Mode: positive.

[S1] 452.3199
- 100.112, 999
- 194.117, 780 "C11H16NO2+"
- 412.157, 741
- 163.132, 729 "C8H19O3+"
- 145.122, 626 "C8H17O2+"
- 89.060, 601 "C4H9O2+"
- 155.070, 580 "C8H11O3+"
- 212.128, 500 "C11H18NO3+"
- 317.195, 450
- 70.065, 354
- 184.133, 318 "C10H18NO2+"
- 217.107, 231 "C10H17O5+"
- 157.097, 222
- 58.065, 204
Annotation: Ion formula C22H46NO8+; adduct and structure open. Observed at 11.6 min.

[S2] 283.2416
- 283.241, 999 "C21H31+ precursor"
- 147.117, 189 "C11H15+"
- 201.163, 175 "C15H21+ (C6H10 lost)"
- 95.085, 156 "C7H11+"
- 135.117, 155 "C10H15+"
- 173.132, 141 "C13H17+"
- 81.070, 131 "C6H9+"
- 149.132, 129 "C11H17+"
- 109.101, 123 "C8H13+"
- 161.132, 122 "C12H17+"
- 121.101, 112 "C9H13+"
- 159.117, 111 "C12H15+"
- 83.085, 108 "C6H11+"
- 107.085, 100 "C8H11+"
Annotation: Ion formula C21H31+; adduct and structure open. Observed at 8.4 min.
Chance of each structure for C21H34O2 [M+H-2H2O]+: C=CC1CCC2C3C(O)CC4CC(O)CCC4(C)C3CCC12C: 0.10 | C=CC1CCC2C3CCC4CC(O)CCC4(C)C3CC(O)C12C: 0.09 | not listed: 0.81

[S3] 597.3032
- 303.086, 999 "C16H15O6+"
- 285.075, 252 "C16H13O5+"
- 229.086, 119 "C14H13O3+"
- 259.096, 114 "C15H15O4+"
- 257.080, 91 "C15H13O4+"
- 127.039, 80 "C6H7O3+"
- 304.089, 76
- 273.076, 69 "C15H13O5+"
- 277.216, 57 "C18H29O2+"
- 138.091, 54
- 561.283, 52 "C34H41O7+ (2 H2O lost)"
- 151.039, 46 "C8H7O3+"
- 81.070, 43 "C6H9+"
- 95.085, 40
Annotation: Ion formula C34H45O9+; adduct and structure open. Observed at 6.7 min.

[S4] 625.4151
- 337.248, 999 "C19H33N2O3+"
- 289.175, 503 "C13H25N2O5+"
- 470.322, 447 "C24H44N3O6+"
- 58.065, 390 "C3H8N+"
- 498.317, 309 "C25H44N3O7+"
- 385.269, 297 "C20H37N2O5+"
- 114.055, 266 "C5H8NO2+"
- 100.112, 227 "C6H14N+"
- 625.417, 180 "C32H57N4O8+ precursor"
- 182.117, 142 "C10H16NO2+"
- 204.123, 112 "C9H18NO4+"
- 338.251, 102
- 157.097, 100 "C7H13N2O2+"
- 213.159, 79 "C11H21N2O2+"
Annotation: Likely formula C32H56N4O8 ([M+H]+, ion C32H57N4O8+). Observed at 7.4 min.

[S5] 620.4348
- 89.060, 999 "C4H9O2+"
- 133.086, 734 "C6H13O3+"
- 57.070, 519 "C4H9+"
- 277.216, 368 "C18H29O2+"
- 233.190, 262 "C16H25O+"
- 177.112, 246 "C8H17O4+"
- 603.410, 229 "C32H59O10+ (NH3 lost)"
- 121.065, 195 "C8H9O+"
- 87.044, 181 "C4H7O2+"
- 165.091, 172 "C10H13O2+"
- 620.436, 135 "C32H62NO10+ precursor"
- 147.080, 120 "C10H11O+"
- 491.285, 93 "C24H43O10+"
- 131.070, 87 "C6H11O3+"
Annotation: Ion formula C32H62NO10+; adduct and structure open. Observed at 6.7 min.

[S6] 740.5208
- 599.502, 999 "C39H67O4+"
- 81.070, 445 "C6H9+"
- 95.085, 376 "C7H11+"
- 67.054, 351 "C5H7+"
- 600.506, 280
- 109.101, 180 "C8H13+"
- 93.070, 128 "C7H9+"
- 123.117, 116 "C9H15+"
- 69.070, 112 "C5H9+"
- 306.278, 100 "C20H36NO+"
- 121.101, 97 "C9H13+"
- 83.085, 92 "C6H11+"
- 107.085, 90 "C8H11+"
- 263.236, 86 "C18H31O+"
Annotation: Ion formula C41H75NO8P+; adduct and structure open. Observed at 7.7 min.

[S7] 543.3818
- 413.319, 999 "C23H45N2O2S+"
- 149.074, 875 "C5H13N2OS+"
- 336.289, 573 "C21H38NO2+"
- 525.371, 469 "C29H53N2O4S+ (H2O lost)"
- 294.279, 187 "C19H36NO+"
- 132.048, 186 "C5H10NOS+"
- 102.037, 177 "C4H8NS+"
- 261.126, 157
- 131.064, 151 "C5H11N2S+"
- 414.322, 133
- 72.044, 127 "C3H6NO+"
- 265.252, 103 "C18H33O+"
- 78.037, 102 "C2H8NS+"
- 114.037, 80 "C5H8NS+"
Annotation: Likely formula C29H54N2O5S ([M+H]+, ion C29H55N2O5S+). Observed at 8.2 min.
Chance of each structure for C29H54N2O5S [M+H]+: CCCCCCCCC=CCCCCCCCC(=O)SCCNC(=O)CCNC(=O)C(O)C(C)(C)CO (in silico): 0.11 | not listed: 0.89

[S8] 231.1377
- 231.138, 999 "C15H19O2+ precursor"
- 175.075, 732 "C11H11O2+ (C4H8 lost)"
- 179.070, 487
- 189.091, 191 "C12H13O2+ (C3H6 lost)"
- 161.059, 58 "C10H9O2+ (C5H10 lost)"
- 176.079, 36
- 213.127, 29
- 173.096, 28
- 187.148, 26
- 69.070, 26
- 133.065, 24
- 180.073, 24
- 185.132, 24
- 145.101, 24
Annotation: Ion formula C15H19O2+; adduct and structure open. Observed at 7.0 min.

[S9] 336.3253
- 95.085, 999 "C7H11+"
- 81.070, 991 "C6H9+"
- 69.070, 666 "C5H9+"
- 67.054, 647 "C5H7+"
- 109.101, 576 "C8H13+"
- 83.085, 478 "C6H11+"
- 319.299, 353 "C22H39O+ (NH3 lost)"
- 121.101, 332 "C9H13+"
- 93.070, 315 "C7H9+"
- 97.101, 311 "C7H13+"
- 123.117, 308 "C9H15+"
- 55.054, 297 "C4H7+"
- 135.117, 290 "C10H15+"
- 336.325, 251 "C22H42NO+ precursor"
Annotation: Ion formula C22H42NO+; adduct and structure open. Observed at 9.0 min.

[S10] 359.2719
- 149.074, 999 "C5H13N2OS+"
- 282.242, 914 "C17H32NO2+ (C2H7NS lost)"
- 359.273, 522 "C19H39N2O2S+ precursor"
- 211.205, 244 "C14H27O+"
- 132.048, 225 "C5H10NOS+"
- 102.037, 214 "C4H8NS+"
- 72.044, 185 "C3H6NO+"
- 131.064, 179 "C5H11N2S+"
- 214.107, 153
- 78.037, 134 "C2H8NS+"
- 95.085, 105 "C7H11+"
- 240.232, 100 "C15H30NO+"
- 71.085, 97 "C5H11+"
- 283.246, 95
Annotation: Likely formula C19H38N2O2S ([M+H]+, ion C19H39N2O2S+). Observed at 7.4 min.
Chance of each structure for C19H38N2O2S [M+H]+: CCCCCCCCCCCCCC(=O)NCCC(=O)NCCS (in silico): 0.20 | not listed: 0.80

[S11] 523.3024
- 523.302, 999 "C30H44NaO6+ precursor"
- 357.203, 158 "C20H30NaO4+"
- 355.187, 93 "C20H28NaO4+"
- 184.073, 28 "C9H12O4+•"
- 189.088, 26 "C10H14NaO2+"
- 358.207, 15
- 356.190, 10
- 104.107, 8
- 191.104, 8 "C10H16NaO2+"
- 81.070, 6 "C6H9+"
- 309.278, 6
- 95.085, 5
Annotation: Likely formula C30H44O6 ([M+Na]+, ion C30H44NaO6+). Observed at 8.7 min.

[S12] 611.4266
- 611.424, 999 "C36H60NaO6+ precursor"
- 333.203, 414 "C18H30NaO4+"
- 311.294, 339 "C20H39O2+"
- 277.216, 142 "C18H29O2+"
- 81.070, 138 "C6H9+"
- 95.085, 132 "C7H11+"
- 67.054, 104 "C5H7+"
- 312.297, 99
- 194.117, 90
- 455.313, 83 "C27H44NaO4+"
- 483.306, 80 "C28H44NaO5+"
- 279.231, 79 "C18H31O2+"
- 109.101, 77 "C8H13+"
- 195.121, 76
Annotation: Ion formula C36H60NaO6+; adduct and structure open. This ion alone may not settle the call. Observed at 9.1 min.

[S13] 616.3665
- 616.366, 999 "C30H51N5NaO7+ precursor"
- 445.255, 109 "C24H38NaO6+"
- 405.224, 45 "C21H34NaO6+"
- 109.101, 37 "C8H13+"
- 67.054, 25 "C5H7+"
- 81.070, 23 "C6H9+"
- 95.085, 23 "C7H11+"
- 588.374, 23 "C29H51N5NaO6+ (CO lost)"
- 310.173, 18 "C13H25N3NaO4+"
- 360.225, 16
- 87.044, 14 "C4H7O2+"
- 235.130, 12 "C12H20NaO3+"
- 93.070, 12 "C7H9+"
- 195.099, 12 "C9H16NaO3+"
Annotation: Likely formula C30H51N5O7 ([M+Na]+, ion C30H51N5NaO7+). This ion alone may not settle the call. Observed at 7.7 min.

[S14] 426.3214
- 91.054, 999 "C7H7+"
- 367.262, 778
- 349.252, 676
- 81.070, 655 "C6H9+"
- 95.049, 613 "C6H7O+"
- 95.085, 553 "C7H11+"
- 71.049, 531 "C4H7O+"
- 123.117, 474 "C9H15+"
- 155.070, 414 "C8H11O3+"
- 109.101, 405 "C8H13+"
- 67.054, 351 "C5H7+"
- 267.174, 335
- 135.117, 316 "C10H15+"
- 107.085, 313 "C8H11+"
Annotation: Likely formula C24H40O5 ([M+NH4]+, ion C24H44NO5+). Observed at 6.7 min.

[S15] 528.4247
- 229.143, 999 "C12H21O4+"
- 339.289, 975 "C21H39O3+"
- 493.388, 973 "C30H53O5+ (H2O + NH3 lost)"
- 109.101, 686 "C8H13+"
- 67.054, 308 "C5H7+"
- 173.117, 305 "C9H17O3+"
- 95.085, 228 "C7H11+"
- 81.070, 169 "C6H9+"
- 83.085, 153 "C6H11+"
- 69.070, 144 "C5H9+"
- 494.391, 142
- 155.106, 119 "C9H15O2+"
- 340.292, 94
- 121.101, 92 "C9H13+"
Annotation: Ion formula C30H58NO6+; adduct and structure open. Class: Glycerolipids. Observed at 9.2 min.

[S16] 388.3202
- 121.101, 999 "C9H13+"
- 353.283, 479 "C25H37O+ (H2O + NH3 lost)"
- 214.107, 439
- 133.101, 325 "C10H13+"
- 335.273, 315 "C25H35+ (2 H2O + NH3 lost)"
- 95.085, 289 "C7H11+"
- 109.101, 275 "C8H13+"
- 81.070, 241 "C6H9+"
- 135.117, 240 "C10H15+"
- 107.085, 235 "C8H11+"
- 161.132, 216 "C12H17+"
- 93.070, 191 "C7H9+"
- 147.117, 175 "C11H15+"
- 173.132, 174 "C13H17+"
Annotation: Likely formula C25H38O2 ([M+NH4]+, ion C25H42NO2+). Observed at 7.7 min.

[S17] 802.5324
- 184.073, 999
- 146.981, 266 "C2H5NaO4P+"
- 86.096, 212 "C5H12N+"
- 619.467, 113
- 185.077, 72
- 802.530, 64 "C44H78NNaO8P+ precursor"
- 743.460, 63 "C41H69NaO8P+ (C3H9N lost)"
- 125.000, 38
- 81.070, 32
- 95.085, 26
- 620.471, 26
- 597.486, 25
- 67.054, 22
- 104.107, 18
Annotation: Ion formula C44H78NNaO8P+; adduct and structure open. Observed at 12.1 min.

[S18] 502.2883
- 459.247, 999 "C21H41NaO7P+ (C2H5N lost)"
- 502.288, 375 "C23H46NNaO7P+ precursor"
- 339.288, 315 "C21H39O3+"
- 195.003, 237 "C3H9NaO6P+"
- 441.237, 234 "C21H39NaO6P+ (C2H7NO lost)"
- 120.966, 158
- 460.251, 120
- 95.085, 64 "C7H11+"
- 81.070, 57 "C6H9+"
- 69.070, 53
- 164.008, 48 "C2H8NNaO4P+"
- 83.085, 44 "C6H11+"
- 340.291, 44
- 379.280, 43 "C21H40NaO4+"
Annotation: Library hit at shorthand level: LPE 18:1 | C23H46NO7P | [M+Na]+. Observed at 6.6 min.

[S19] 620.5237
- 306.279, 999 "C20H36NO+"
- 322.273, 472 "C20H36NO2+"
- 62.060, 316 "C2H8NO+"
- 95.085, 259 "C7H11+"
- 81.070, 250 "C6H9+"
- 340.284, 168 "C20H38NO3+"
- 67.054, 167 "C5H7+"
- 109.101, 142 "C8H13+"
- 324.289, 138 "C20H38NO2+"
- 307.283, 134
- 341.305, 129 "C21H41O3+"
- 261.221, 127 "C18H29O+"
- 335.257, 96 "C21H35O3+"
- 123.117, 90 "C9H15+"
Annotation: Ion formula C38H70NO5+; adduct and structure open. Observed at 9.3 min.

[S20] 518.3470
- 149.096, 999 "C10H13O+"
- 167.106, 589 "C10H15O2+"
- 163.039, 411 "C9H7O3+"
- 121.101, 284 "C9H13+"
- 131.085, 220 "C10H11+"
- 93.070, 197 "C7H9+"
- 107.049, 171 "C7H7O+"
- 107.085, 146 "C8H11+"
- 81.070, 105 "C6H9+"
- 317.210, 100 "C20H29O3+"
- 79.054, 88 "C6H7+"
- 109.101, 64 "C8H13+"
- 105.070, 61 "C8H9+"
- 151.112, 52 "C10H15O+"
Annotation: Tentative composition C30H48NO6+. Observed at 8.8 min.

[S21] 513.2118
- 95.049, 999 "C6H7O+"
- 249.112, 484 "C14H17O4+"
- 247.096, 199 "C14H15O4+"
- 67.054, 180 "C5H7+"
- 265.107, 148 "C14H17O5+"
- 181.049, 134 "C9H9O4+"
- 227.083, 96
- 181.085, 74 "C10H13O3+"
- 207.065, 64 "C11H11O4+"
- 135.080, 63 "C9H11O+"
- 154.086, 63
- 197.044, 50 "C9H9O5+"
- 219.101, 48 "C13H15O3+"
- 81.070, 42 "C6H9+"
Annotation: Ion formula C28H33O9+; adduct and structure open. Observed at 6.5 min.
Chance of each structure for C28H32O9 [M+H]+: Bisvertinolone, CC=CC=CC(=O)C1=C(O)C2(C)C3C(C(=O)C=CC=CC)=C(O)C(C)=C(O)C3(C)OC2(O)C(C)(O)C1=O: 0.30 | not listed: 0.70

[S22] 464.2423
- 109.065, 999 "C7H9O+"
- 292.169, 531 "C20H22NO+"
- 120.081, 448 "C8H10N+"
- 145.101, 373 "C11H13+"
- 423.249, 284
- 402.242, 273 "C27H32NO2+ (CH2O3 lost)"
- 294.185, 272 "C20H24NO+"
- 173.096, 263 "C12H13O+"
- 183.041, 226
- 337.273, 210
- 266.154, 208 "C18H20NO+"
- 119.085, 188 "C9H11+"
- 464.239, 177 "C28H34NO5+ precursor"
- 121.065, 167 "C8H9O+"
Annotation: Ion formula C28H34NO5+; adduct and structure open. Observed at 6.9 min.
Chance of each structure for C28H33NO5 [M+H]+: Arundisin F, CC1=CCOC(=O)OC23C(=O)NC(Cc4ccccc4)C2C(C)C(C)=CC3C=CCC(C)C1=O: 0.25 | CC1=CCC(=O)OC23C(=O)NC(Cc4ccccc4)C2C(C)C2(C)OC2C3C=CCC(C)C1=O: 0.05 | not listed: 0.70

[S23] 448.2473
- 292.169, 999 "C20H22NO+"
- 430.237, 476 "C28H32NO3+ (H2O lost)"
- 145.101, 459 "C11H13+"
- 448.247, 417 "C28H34NO4+ precursor"
- 173.096, 355 "C12H13O+"
- 404.257, 308 "C27H34NO2+ (CO2 lost)"
- 120.081, 285 "C8H10N+"
- 266.153, 243 "C18H20NO+"
- 322.216, 184 "C22H28NO+"
- 293.173, 140
- 127.039, 136 "C6H7O3+"
- 91.054, 128 "C7H7+"
- 119.085, 124 "C9H11+"
- 174.090, 123 "C11H12NO+"
Annotation: Ion formula C28H34NO4+; adduct and structure open. Observed at 6.8 min.

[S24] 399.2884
- 109.101, 999 "C8H13+"
- 381.278, 786 "C26H37O2+ (H2O lost)"
- 201.163, 699 "C15H21+"
- 145.101, 240 "C11H13+"
- 196.097, 196
- 67.054, 192 "C5H7+"
- 107.085, 187 "C8H11+"
- 81.070, 172 "C6H9+"
- 105.070, 166 "C8H9+"
- 119.085, 161 "C9H11+"
- 177.091, 159 "C11H13O2+"
- 159.117, 159 "C12H15+"
- 95.085, 141 "C7H11+"
- 382.281, 140
Annotation: Ion formula C26H39O3+; adduct and structure open. Observed at 7.4 min.

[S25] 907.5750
- 313.273, 999 "C19H37O3+"
- 454.292, 467 "C21H45NO7P+"
- 436.281, 262 "C21H43NO6P+"
- 314.276, 100
- 282.279, 65 "C18H36NO+"
- 393.239, 62
- 455.295, 56
- 155.010, 39
- 465.281, 38
- 104.107, 36
- 437.284, 27
- 216.063, 27
- 95.085, 23
- 184.073, 19
Annotation: Ion formula C42H89N2O14P2+; adduct and structure open. Class: Glycerophospholipids. Observed at 6.4 min.

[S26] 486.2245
- 442.234, 999 "C27H33NNaO3+ (CO2 lost)"
- 313.273, 283
- 443.238, 183
- 486.221, 108 "C28H33NNaO5+ precursor"
- 314.276, 87
- 71.085, 64 "C5H11+"
- 57.071, 56 "C4H9+"
- 351.179, 55
- 89.060, 54
- 148.997, 49
- 155.010, 40
- 95.085, 38
- 85.101, 38
- 133.086, 36
Annotation: Ion formula C28H33NNaO5+; adduct and structure open. This ion alone may not settle the call. Observed at 6.9 min.

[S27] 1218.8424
- 222.148, 999 "C13H20NO2+"
- 1218.841, 944 "C62H112N11O13+ precursor"
- 194.153, 654 "C12H20NO+"
- 631.404, 457
- 546.352, 308
- 649.414, 191
- 564.362, 155
- 435.284, 108 "C24H39N2O5+"
- 84.081, 95
- 762.497, 95
- 111.080, 83 "C7H11O+"
- 632.407, 82
- 223.152, 62
- 492.306, 61 "C26H42N3O6+"
Annotation: [M+H]+, C62H111N11O13, CCC(=O)CC(O)CC(C)CC(NC(=O)C1CC(C)CN1C(=O)C=CC(C)CC)C(=O)NC(C(=O)NC(C)(C)C(=O)NC(CC(C)C)C(=O)NC(CC(C)C)C(=O)NC(C)(C)C(=O)NC(C)(C)C(=O)NCCC(=O)NC(C)CN(C)C)C(O)C(C)C, Leucinostatin A [level 2] A positional isomer or stereoisomer could give the same spectrum. Observed at 6.7 min.

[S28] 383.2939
- 383.293, 999 "C26H39O2+ precursor"
- 69.070, 404 "C5H9+"
- 95.085, 313 "C7H11+"
- 109.101, 308 "C8H13+"
- 81.070, 244 "C6H9+"
- 352.115, 193
- 119.085, 185 "C9H11+"
- 131.085, 182 "C10H11+"
- 121.101, 182 "C9H13+"
- 107.085, 179 "C8H11+"
- 351.267, 161 "C25H35O+ (CH4O lost)"
- 324.120, 154
- 145.101, 152 "C11H13+"
- 133.101, 143 "C10H13+"
Annotation: Tentative composition C26H39O2+. Observed at 7.9 min.

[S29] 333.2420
- 69.070, 999 "C5H9+"
- 149.132, 981 "C11H17+"
- 315.231, 851 "C21H31O2+ (H2O lost)"
- 83.085, 392 "C6H11+"
- 191.106, 367 "C12H15O2+"
- 95.085, 360 "C7H11+"
- 107.085, 303 "C8H11+"
- 93.070, 275 "C7H9+"
- 121.101, 239 "C9H13+"
- 81.070, 235 "C6H9+"
- 57.070, 234 "C4H9+"
- 219.210, 234
- 125.132, 231
- 109.101, 206 "C8H13+"
Annotation: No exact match. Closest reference: FA 20:3 ([M+H-H2O]+ 289.2526), shifted by +43.9898 (+CO2). Ion formula C21H33O3+. Treat the relationship as a lead only. Observed at 8.5 min.

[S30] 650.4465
- 194.117, 999 "C11H16NO2+"
- 100.112, 995 "C6H14N+"
- 523.348, 981 "C27H47N4O6+"
- 495.353, 899 "C26H47N4O5+"
- 650.447, 875 "C34H60N5O7+ precursor"
- 156.102, 874 "C8H14NO2+"
- 368.253, 391 "C19H34N3O4+"
- 128.107, 349 "C7H14NO+"
- 199.144, 274 "C10H19N2O2+"
- 283.165, 231 "C14H23N2O4+"
- 255.206, 205 "C14H27N2O2+"
- 224.164, 198 "C13H22NO2+"
- 255.170, 197 "C13H23N2O3+"
- 524.351, 181
Annotation: Likely formula C34H59N5O7 ([M+H]+, ion C34H60N5O7+). Class: Peptidomimetics. Observed at 6.5 min.

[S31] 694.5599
- 337.273, 999 "C21H37O3+"
- 81.070, 880 "C6H9+"
- 95.085, 854 "C7H11+"
- 531.404, 741
- 67.054, 730 "C5H7+"
- 109.101, 729 "C8H13+"
- 631.492, 545 "C39H67O6+ (C2H9NO lost)"
- 339.288, 504 "C21H39O3+"
- 261.221, 495 "C18H29O+"
- 93.070, 485 "C7H9+"
- 121.101, 447 "C9H13+"
- 107.085, 423 "C8H11+"
- 69.070, 411 "C5H9+"
- 135.116, 375 "C10H15+"
Annotation: Level 4: C41H75NO7 | [M+H]+. Observed at 9.5 min.

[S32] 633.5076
- 337.273, 999 "C21H37O3+"
- 81.070, 965 "C6H9+"
- 95.085, 965 "C7H11+"
- 67.054, 682 "C5H7+"
- 335.257, 534 "C21H35O3+"
- 109.101, 525 "C8H13+"
- 93.070, 376 "C7H9+"
- 69.070, 366 "C5H9+"
- 121.101, 348 "C9H13+"
- 615.497, 317 "C39H67O5+ (H2O lost)"
- 184.073, 313 "C9H12O4+•"
- 83.085, 312 "C6H11+"
- 261.221, 310 "C18H29O+"
- 107.085, 285 "C8H11+"
Annotation: C39H69O6+ fits the precursor and fragments; [M+H]+ of C39H68O6. Structure not assigned. Observed at 8.4 min.

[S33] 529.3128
- 529.313, 999 "C29H46NaO7+ precursor"
- 249.073, 540 "C11H14NaO5+"
- 217.047, 109 "C10H10NaO4+"
- 497.287, 48 "C28H42NaO6+ (CH4O lost)"
- 221.078, 31 "C10H14NaO4+"
- 250.076, 30
- 151.039, 23 "C8H7O3+"
- 303.228, 21
- 177.054, 9
- 121.028, 9
- 123.044, 9
- 97.065, 9
- 498.290, 8
- 149.060, 8
Annotation: Likely formula C29H46O7 ([M+Na]+, ion C29H46NaO7+). Observed at 8.2 min.

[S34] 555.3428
- 555.343, 999 "C27H52N2NaO6S+ precursor"
- 343.129, 122 "C13H24N2NaO5S+"
- 301.119, 83
- 425.280, 54 "C21H42N2NaO3S+"
- 537.332, 21 "C27H50N2NaO5S+ (H2O lost)"
- 213.066, 15
- 481.270, 12 "C23H42N2NaO5S+ (C4H10O lost)"
- 453.274, 10 "C22H42N2NaO4S+"
- 344.133, 9
- 325.119, 9 "C13H22N2NaO4S+"
- 59.049, 8 "C3H7O+"
- 269.056, 8
- 267.132, 7 "C11H20N2NaO4+"
- 122.060, 7 "C7H8NO+"
Annotation: Likely formula C27H52N2O6S ([M+Na]+, ion C27H52N2NaO6S+). Observed at 7.1 min.
Chance of each structure for C27H52N2O6S [M+Na]+: CCCCCCCCCCCCCC(O)CC(=O)SCCNC(=O)CCNC(=O)C(O)C(C)(C)CO (in silico): 0.09 | CC(C)CCCCCCCCCCC(O)CC(=O)SCCNC(=O)CCNC(=O)C(O)C(C)(C)CO (in silico): 0.03 | not listed: 0.88

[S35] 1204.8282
- 1204.827, 999 "C61H110N11O13+ precursor"
- 222.148, 959 "C13H20NO2+"
- 194.153, 603 "C12H20NO+"
- 631.404, 485
- 546.353, 306
- 649.415, 197
- 564.362, 163
- 435.284, 107 "C24H39N2O5+"
- 762.497, 92
- 632.407, 88
- 84.081, 87 "C5H10N+"
- 111.080, 74 "C7H11O+"
- 492.305, 62 "C26H42N3O6+"
- 223.152, 56
Annotation: Tentative: Leucinostatin B (C61H109N11O13, [M+H]+), CCC(=O)CC(O)CC(C)CC(NC(=O)C1CC(C)CN1C(=O)C=CC(C)CC)C(=O)NC(C(=O)NC(C)(C)C(=O)NC(CC(C)C)C(=O)NC(CC(C)C)C(=O)NC(C)(C)C(=O)NC(C)(C)C(=O)NCCC(=O)NC(C)CNC)C(O)C(C)C, or a close isomer. Observed at 6.6 min.

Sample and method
Species: Alternaria
Instrument: Q Exactive
Sample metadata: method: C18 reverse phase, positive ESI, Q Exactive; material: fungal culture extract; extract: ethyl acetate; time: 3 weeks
Study: Chemical and Genetic Fungal Diversity
Repository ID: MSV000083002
